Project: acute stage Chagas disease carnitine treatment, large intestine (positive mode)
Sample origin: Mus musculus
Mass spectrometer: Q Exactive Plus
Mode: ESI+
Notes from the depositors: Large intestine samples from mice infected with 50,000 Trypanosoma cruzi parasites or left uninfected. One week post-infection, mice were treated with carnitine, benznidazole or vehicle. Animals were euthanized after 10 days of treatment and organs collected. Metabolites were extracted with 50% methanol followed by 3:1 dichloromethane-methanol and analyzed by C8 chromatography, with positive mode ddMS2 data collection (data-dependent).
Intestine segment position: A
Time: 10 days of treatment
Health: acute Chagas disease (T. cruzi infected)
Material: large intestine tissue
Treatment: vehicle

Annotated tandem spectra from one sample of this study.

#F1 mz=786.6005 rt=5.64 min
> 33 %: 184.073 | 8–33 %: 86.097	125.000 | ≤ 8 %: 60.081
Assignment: Lipid: PC 36:2 (C44H84NO8P, [M+H]+). Only the total of carbons and double bonds is known.
Peak formulas, by exact mass: 60.081 = C3H10N+ | 86.097 = C5H12N+ | 125.000 = C2H6O4P+ | 184.073 = C5H15NO4P+

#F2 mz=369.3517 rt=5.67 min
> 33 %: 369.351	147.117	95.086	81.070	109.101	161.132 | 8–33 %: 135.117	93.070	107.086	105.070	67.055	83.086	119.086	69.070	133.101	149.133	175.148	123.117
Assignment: Composition C27H45+; not identified further. Likely class: Steroids and steroid derivatives. (p = 1.00).
Peak formulas, by exact mass: 67.055 = C5H7+ | 69.070 = C5H9+ | 81.070 = C6H9+ | 83.086 = C6H11+ | 93.070 = C7H9+ | 95.086 = C7H11+ | 105.070 = C8H9+ | 107.086 = C8H11+ | 109.101 = C8H13+ | 119.086 = C9H11+ | 123.117 = C9H15+ | 133.101 = C10H13+ | 135.117 = C10H15+ | 147.117 = C11H15+ | 149.133 = C11H17+ | 161.132 = C12H17+ | 175.148 = C13H19+ | 369.351 = C27H45+ (precursor)

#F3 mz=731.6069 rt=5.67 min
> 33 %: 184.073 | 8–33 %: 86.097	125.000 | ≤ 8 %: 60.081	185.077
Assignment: Lipid: SM 36:1;O2 (C41H83N2O6P, [M+H]+).
Peak formulas, by exact mass: 60.081 = C3H10N+ | 86.097 = C5H12N+ | 125.000 = C2H6O4P+ | 184.073 = C5H15NO4P+

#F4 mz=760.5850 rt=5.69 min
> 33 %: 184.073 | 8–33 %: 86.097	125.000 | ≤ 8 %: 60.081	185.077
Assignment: Fragments are those of a phosphatidylcholine. Mass fits PC 34:1, C42H82NO8P, as [M+H]+.
Peak formulas, by exact mass: 60.081 = C3H10N+ | 86.097 = C5H12N+ | 125.000 = C2H6O4P+ | 184.073 = C5H15NO4P+

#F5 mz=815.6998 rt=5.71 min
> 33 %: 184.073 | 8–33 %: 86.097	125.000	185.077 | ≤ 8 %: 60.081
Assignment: Lipid: SM 42:1;O2 (C47H95N2O6P, [M+H]+).
Peak formulas, by exact mass: 60.081 = C3H10N+ | 86.097 = C5H12N+ | 125.000 = C2H6O4P+ | 184.073 = C5H15NO4P+

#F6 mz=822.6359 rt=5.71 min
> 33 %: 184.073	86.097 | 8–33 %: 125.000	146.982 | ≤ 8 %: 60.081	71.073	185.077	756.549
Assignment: Composition C46H90NNaO7P+; not identified further. Likely class: Glycerophospholipids. This ion alone may not settle the call. (p = 0.92).
Peak formulas, by exact mass: 60.081 = C3H10N+ | 86.097 = C5H12N+ | 146.982 = C2H5NaO4P+

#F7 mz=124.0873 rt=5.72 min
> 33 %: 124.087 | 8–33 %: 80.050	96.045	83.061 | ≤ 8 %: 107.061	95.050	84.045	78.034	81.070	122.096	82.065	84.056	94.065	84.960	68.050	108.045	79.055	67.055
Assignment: Composition C6H10N3+; not identified further. (p = 1.00).
Peak formulas, by exact mass: 67.055 = C5H7+ (CH3N3 lost) | 68.050 = C4H6N+ (C2H4N2 lost) | 78.034 = C5H4N+ (CH6N2 lost) | 80.050 = C5H6N+ (CH4N2 lost) | 82.065 = C5H8N+ (CH2N2 lost) | 83.061 = C4H7N2+ (C2H3N lost) | 84.056 = C3H6N3+ (C3H4 lost) | 107.061 = C6H7N2+ (NH3 lost) | 124.087 = C6H10N3+ (precursor)

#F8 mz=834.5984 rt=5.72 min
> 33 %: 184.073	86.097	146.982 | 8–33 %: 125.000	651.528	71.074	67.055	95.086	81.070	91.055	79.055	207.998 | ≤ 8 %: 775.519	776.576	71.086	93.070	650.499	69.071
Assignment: Lipid PC 40:6 (C48H84NO8P, [M+H]+); chains and positions are not fixed. (p = 0.94).
Peak formulas, by exact mass: 67.055 = C5H7+ | 69.071 = C5H9+ | 71.086 = C5H11+ | 79.055 = C6H7+ | 81.070 = C6H9+ | 86.097 = C5H12N+ | 91.055 = C7H7+ | 93.070 = C7H9+ | 95.086 = C7H11+ | 125.000 = C2H6O4P+ | 184.073 = C5H15NO4P+

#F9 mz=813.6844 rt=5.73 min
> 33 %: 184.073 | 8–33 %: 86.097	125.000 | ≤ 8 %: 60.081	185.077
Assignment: [M+H]+ of SM 42:2;O2, C47H93N2O6P (rule-based lipid annotation). Only the total of carbons and double bonds is known.
Peak formulas, by exact mass: 60.081 = C3H10N+ | 86.097 = C5H12N+ | 125.000 = C2H6O4P+ | 184.073 = C5H15NO4P+

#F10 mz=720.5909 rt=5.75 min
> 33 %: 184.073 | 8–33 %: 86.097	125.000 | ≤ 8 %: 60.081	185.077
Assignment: Lipid: PC O-32:0 (C40H82NO7P, [M+H]+).
Peak formulas, by exact mass: 60.081 = C3H10N+ | 86.097 = C5H12N+ | 125.000 = C2H6O4P+ | 184.073 = C5H15NO4P+

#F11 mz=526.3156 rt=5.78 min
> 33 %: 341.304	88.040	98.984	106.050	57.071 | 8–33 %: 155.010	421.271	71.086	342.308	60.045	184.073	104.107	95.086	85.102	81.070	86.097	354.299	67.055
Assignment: Lipid LPS 18:0 (C24H48NO9P, [M+H]+); chains and positions are not fixed. (p = 0.93).
Peak formulas, by exact mass: 57.071 = C4H9+ | 60.045 = C2H6NO+ | 67.055 = C5H7+ | 71.086 = C5H11+ | 81.070 = C6H9+ | 85.102 = C6H13+ | 86.097 = C5H12N+ | 88.040 = C3H6NO2+ | 95.086 = C7H11+ | 98.984 = H4O4P+ | 104.107 = C5H14NO+ | 106.050 = C3H8NO3+ | 155.010 = C3H8O5P+ | 184.073 = C5H15NO4P+ | 341.304 = C21H41O3+ | 421.271 = C21H42O6P+

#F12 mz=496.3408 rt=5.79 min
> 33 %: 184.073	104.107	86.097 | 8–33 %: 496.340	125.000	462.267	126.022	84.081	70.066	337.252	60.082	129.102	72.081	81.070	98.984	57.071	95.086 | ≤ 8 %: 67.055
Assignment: Level 3: LPC 16:0 | C24H50NO7P | [M+H]+. Branching and the place of the chain on the backbone are not determined.
Peak formulas, by exact mass: 57.071 = C4H9+ | 60.082 = C3H10N+ | 67.055 = C5H7+ | 70.066 = C4H8N+ | 72.081 = C4H10N+ | 81.070 = C6H9+ | 84.081 = C5H10N+ | 86.097 = C5H12N+ | 95.086 = C7H11+ | 98.984 = H4O4P+ | 104.107 = C5H14NO+ | 125.000 = C2H6O4P+ | 184.073 = C5H15NO4P+ | 337.252 = C17H38O4P+ | 496.340 = C24H51NO7P+ (precursor)

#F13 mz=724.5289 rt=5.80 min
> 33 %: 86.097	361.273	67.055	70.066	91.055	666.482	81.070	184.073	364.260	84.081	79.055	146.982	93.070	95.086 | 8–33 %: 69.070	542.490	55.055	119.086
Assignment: Composition C41H75NO7P+; not identified further. Likely class: Glycerophospholipids. (p = 0.99).
Peak formulas, by exact mass: 55.055 = C4H7+ | 67.055 = C5H7+ | 69.070 = C5H9+ | 70.066 = C4H8N+ | 79.055 = C6H7+ | 81.070 = C6H9+ | 84.081 = C5H10N+ | 86.097 = C5H12N+ | 91.055 = C7H7+ | 93.070 = C7H9+ | 95.086 = C7H11+ | 119.086 = C9H11+ | 184.073 = C5H15NO4P+ | 361.273 = C23H37O3+ | 364.260 = C18H39NO4P+

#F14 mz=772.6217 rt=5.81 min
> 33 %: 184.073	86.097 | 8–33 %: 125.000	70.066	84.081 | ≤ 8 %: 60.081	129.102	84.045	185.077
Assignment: Lipid: PC O-36:2 (C44H86NO7P, [M+H]+).
Peak formulas, by exact mass: 60.081 = C3H10N+ | 70.066 = C4H8N+ | 84.045 = C4H6NO+ | 84.081 = C5H10N+ | 86.097 = C5H12N+ | 125.000 = C2H6O4P+ | 184.073 = C5H15NO4P+

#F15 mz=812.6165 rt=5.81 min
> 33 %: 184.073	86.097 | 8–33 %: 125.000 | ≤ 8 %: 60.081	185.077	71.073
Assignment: Lipid PC 38:3 (C46H86NO8P, [M+H]+); chains and positions are not fixed. (p = 0.97).
Peak formulas, by exact mass: 60.081 = C3H10N+ | 86.097 = C5H12N+ | 125.000 = C2H6O4P+ | 184.073 = C5H15NO4P+

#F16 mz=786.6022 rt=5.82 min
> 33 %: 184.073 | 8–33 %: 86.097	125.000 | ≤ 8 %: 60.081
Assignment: Fragments are those of a phosphatidylcholine. Mass fits PC 36:2, C44H84NO8P, as [M+H]+.
Peak formulas, by exact mass: 60.081 = C3H10N+ | 86.097 = C5H12N+ | 125.000 = C2H6O4P+ | 184.073 = C5H15NO4P+

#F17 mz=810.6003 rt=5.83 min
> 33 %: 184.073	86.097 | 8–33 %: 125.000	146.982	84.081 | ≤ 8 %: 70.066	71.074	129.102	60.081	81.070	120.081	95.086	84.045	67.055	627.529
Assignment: Ion C46H85NO8P+, likely [M+H]+ of C46H84NO8P; structure open. Likely class: Glycerophospholipids. (p = 0.91).
Peak formulas, by exact mass: 60.081 = C3H10N+ | 67.055 = C5H7+ | 70.066 = C4H8N+ | 81.070 = C6H9+ | 84.045 = C4H6NO+ | 84.081 = C5H10N+ | 86.097 = C5H12N+ | 95.086 = C7H11+ | 120.081 = C8H10N+ | 125.000 = C2H6O4P+ | 184.073 = C5H15NO4P+

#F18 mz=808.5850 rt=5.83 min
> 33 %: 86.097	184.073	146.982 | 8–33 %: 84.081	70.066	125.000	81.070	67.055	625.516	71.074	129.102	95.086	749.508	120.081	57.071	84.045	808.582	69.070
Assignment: Composition C44H84NNaO8P+; not identified further. Likely class: Glycerophospholipids. This ion alone may not settle the call. (p = 0.95).
Peak formulas, by exact mass: 57.071 = C4H9+ | 67.055 = C5H7+ | 69.070 = C5H9+ | 70.066 = C4H8N+ | 81.070 = C6H9+ | 84.045 = C4H6NO+ | 84.081 = C5H10N+ | 86.097 = C5H12N+ | 95.086 = C7H11+ | 120.081 = C8H10N+ | 146.982 = C2H5NaO4P+ | 749.508 = C41H75NaO8P+ (C3H9N lost) | 808.582 = C44H84NNaO8P+ (precursor)

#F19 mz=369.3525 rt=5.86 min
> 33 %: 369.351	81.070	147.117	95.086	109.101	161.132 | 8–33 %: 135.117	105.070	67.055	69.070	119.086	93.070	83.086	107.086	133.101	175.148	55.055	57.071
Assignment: Composition C27H45+; not identified further. Likely class: Steroids and steroid derivatives. (p = 1.00).
Peak formulas, by exact mass: 55.055 = C4H7+ | 57.071 = C4H9+ | 67.055 = C5H7+ | 69.070 = C5H9+ | 81.070 = C6H9+ | 83.086 = C6H11+ | 93.070 = C7H9+ | 95.086 = C7H11+ | 105.070 = C8H9+ | 107.086 = C8H11+ | 109.101 = C8H13+ | 119.086 = C9H11+ | 133.101 = C10H13+ | 135.117 = C10H15+ | 147.117 = C11H15+ | 161.132 = C12H17+ | 175.148 = C13H19+ | 369.351 = C27H45+ (precursor)

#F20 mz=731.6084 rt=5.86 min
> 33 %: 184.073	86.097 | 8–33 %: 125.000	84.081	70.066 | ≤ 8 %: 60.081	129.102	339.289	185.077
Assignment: Lipid: SM 36:1;O2 (C41H83N2O6P, [M+H]+).
Peak formulas, by exact mass: 60.081 = C3H10N+ | 70.066 = C4H8N+ | 84.081 = C5H10N+ | 86.097 = C5H12N+ | 125.000 = C2H6O4P+ | 129.102 = C6H13N2O+ | 184.073 = C5H15NO4P+ | 339.289 = C21H39O3+

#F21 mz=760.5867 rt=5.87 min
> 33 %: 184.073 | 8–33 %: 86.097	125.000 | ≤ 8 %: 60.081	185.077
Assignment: [M+H]+ of PC 34:1, C42H82NO8P (rule-based lipid annotation).
Peak formulas, by exact mass: 60.081 = C3H10N+ | 86.097 = C5H12N+ | 125.000 = C2H6O4P+ | 184.073 = C5H15NO4P+

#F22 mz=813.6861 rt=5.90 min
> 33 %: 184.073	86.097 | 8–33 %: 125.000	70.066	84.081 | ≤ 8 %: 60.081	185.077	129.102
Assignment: Lipid: SM 42:2;O2 (C47H93N2O6P, [M+H]+).
Peak formulas, by exact mass: 60.081 = C3H10N+ | 70.066 = C4H8N+ | 84.081 = C5H10N+ | 86.097 = C5H12N+ | 125.000 = C2H6O4P+ | 129.102 = C6H13N2O+ | 184.073 = C5H15NO4P+

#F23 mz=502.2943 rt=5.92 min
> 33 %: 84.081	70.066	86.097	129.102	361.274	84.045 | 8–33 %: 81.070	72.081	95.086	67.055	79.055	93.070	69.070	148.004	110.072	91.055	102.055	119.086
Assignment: Level 3: LPE 20:4 | C25H44NO7P | [M+H]+.
Peak formulas, by exact mass: 67.055 = C5H7+ | 69.070 = C5H9+ | 70.066 = C4H8N+ | 72.081 = C4H10N+ | 79.055 = C6H7+ | 81.070 = C6H9+ | 84.045 = C4H6NO+ | 84.081 = C5H10N+ | 91.055 = C7H7+ | 93.070 = C7H9+ | 95.086 = C7H11+ | 102.055 = C4H8NO2+ | 119.086 = C9H11+ | 361.274 = C23H37O3+

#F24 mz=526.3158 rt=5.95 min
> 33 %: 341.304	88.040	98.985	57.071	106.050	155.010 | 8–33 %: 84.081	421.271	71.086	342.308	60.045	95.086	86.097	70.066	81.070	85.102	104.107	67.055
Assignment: Lipid LPS 18:0 (C24H48NO9P, [M+H]+); chains and positions are not fixed. (p = 0.93).
Peak formulas, by exact mass: 57.071 = C4H9+ | 60.045 = C2H6NO+ | 67.055 = C5H7+ | 70.066 = C4H8N+ | 71.086 = C5H11+ | 81.070 = C6H9+ | 84.081 = C5H10N+ | 85.102 = C6H13+ | 86.097 = C5H12N+ | 88.040 = C3H6NO2+ | 95.086 = C7H11+ | 98.985 = H4O4P+ | 104.107 = C5H14NO+ | 106.050 = C3H8NO3+ | 155.010 = C3H8O5P+ | 341.304 = C21H41O3+ | 421.271 = C21H42O6P+

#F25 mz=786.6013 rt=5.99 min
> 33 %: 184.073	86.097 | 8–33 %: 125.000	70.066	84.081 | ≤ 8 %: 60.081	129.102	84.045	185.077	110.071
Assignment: phosphatidylcholine; PC 36:2; C44H84NO8P; [M+H]+.
Peak formulas, by exact mass: 60.081 = C3H10N+ | 70.066 = C4H8N+ | 84.045 = C4H6NO+ | 84.081 = C5H10N+ | 86.097 = C5H12N+ | 125.000 = C2H6O4P+ | 184.073 = C5H15NO4P+

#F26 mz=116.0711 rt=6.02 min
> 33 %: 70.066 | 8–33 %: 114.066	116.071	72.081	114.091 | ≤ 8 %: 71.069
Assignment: Ion C5H10NO2+, likely [M+H]+ of C5H9NO2; structure open. Likely class: Carboxylic acids and derivatives. (p = 0.95).
Structure candidates for C5H9NO2 [M+H]+, most likely first: Proline, O=C(O)C1CCCN1: 0.49 | 2-imino-3-methylbutanoic acid, CC(C)C(=N)C(=O)O: 0.04 | 2-(prop-1-enylamino)acetic acid, CC=CNCC(=O)O: 0.03 | not listed: 0.44
Peak formulas, by exact mass: 70.066 = C4H8N+ (CH2O2 lost) | 72.081 = C4H10N+ (CO2 lost) | 116.071 = C5H10NO2+ (precursor)

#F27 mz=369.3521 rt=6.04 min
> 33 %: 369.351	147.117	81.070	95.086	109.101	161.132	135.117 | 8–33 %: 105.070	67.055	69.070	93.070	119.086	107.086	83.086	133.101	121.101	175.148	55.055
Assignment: Composition C27H45+; not identified further. Likely class: Steroids and steroid derivatives. (p = 1.00).
Peak formulas, by exact mass: 55.055 = C4H7+ | 67.055 = C5H7+ | 69.070 = C5H9+ | 81.070 = C6H9+ | 83.086 = C6H11+ | 93.070 = C7H9+ | 95.086 = C7H11+ | 105.070 = C8H9+ | 107.086 = C8H11+ | 109.101 = C8H13+ | 119.086 = C9H11+ | 121.101 = C9H13+ | 133.101 = C10H13+ | 135.117 = C10H15+ | 147.117 = C11H15+ | 161.132 = C12H17+ | 175.148 = C13H19+ | 369.351 = C27H45+ (precursor)

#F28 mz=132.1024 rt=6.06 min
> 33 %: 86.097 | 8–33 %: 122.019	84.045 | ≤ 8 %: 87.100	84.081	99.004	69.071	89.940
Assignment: Ion C6H14NO2+, likely [M+H]+ of C6H13NO2; structure open. Likely class: Carboxylic acids and derivatives. (p = 0.99).
Structure candidates for C6H13NO2 [M+H]+, most likely first: Leucine, CC(C)CC(N)C(=O)O: 0.33 | Isoleucine, CCC(C)C(N)C(=O)O: 0.13 | not listed: 0.54
Peak formulas, by exact mass: 69.071 = C5H9+ (CH5NO2 lost) | 84.045 = C4H6NO+ (C2H8O lost) | 84.081 = C5H10N+ (CH4O2 lost) | 86.097 = C5H12N+ (CH2O2 lost)

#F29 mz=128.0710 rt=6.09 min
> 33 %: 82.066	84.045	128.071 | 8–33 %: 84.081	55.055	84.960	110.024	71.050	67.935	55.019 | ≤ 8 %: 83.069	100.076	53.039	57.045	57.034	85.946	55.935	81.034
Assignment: Composition C6H10NO2+; not identified further. (p = 1.00).
Peak formulas, by exact mass: 53.039 = C4H5+ (C2H5NO2 lost) | 55.019 = C3H3O+ (C3H7NO lost) | 55.055 = C4H7+ (C2H3NO2 lost) | 57.034 = C3H5O+ (C3H5NO lost) | 71.050 = C4H7O+ (C2H3NO lost) | 81.034 = C5H5O+ (CH5NO lost) | 82.066 = C5H8N+ (CH2O2 lost) | 84.045 = C4H6NO+ (C2H4O lost) | 84.081 = C5H10N+ (CO2 lost) | 100.076 = C5H10NO+ (CO lost) | 128.071 = C6H10NO2+ (precursor)
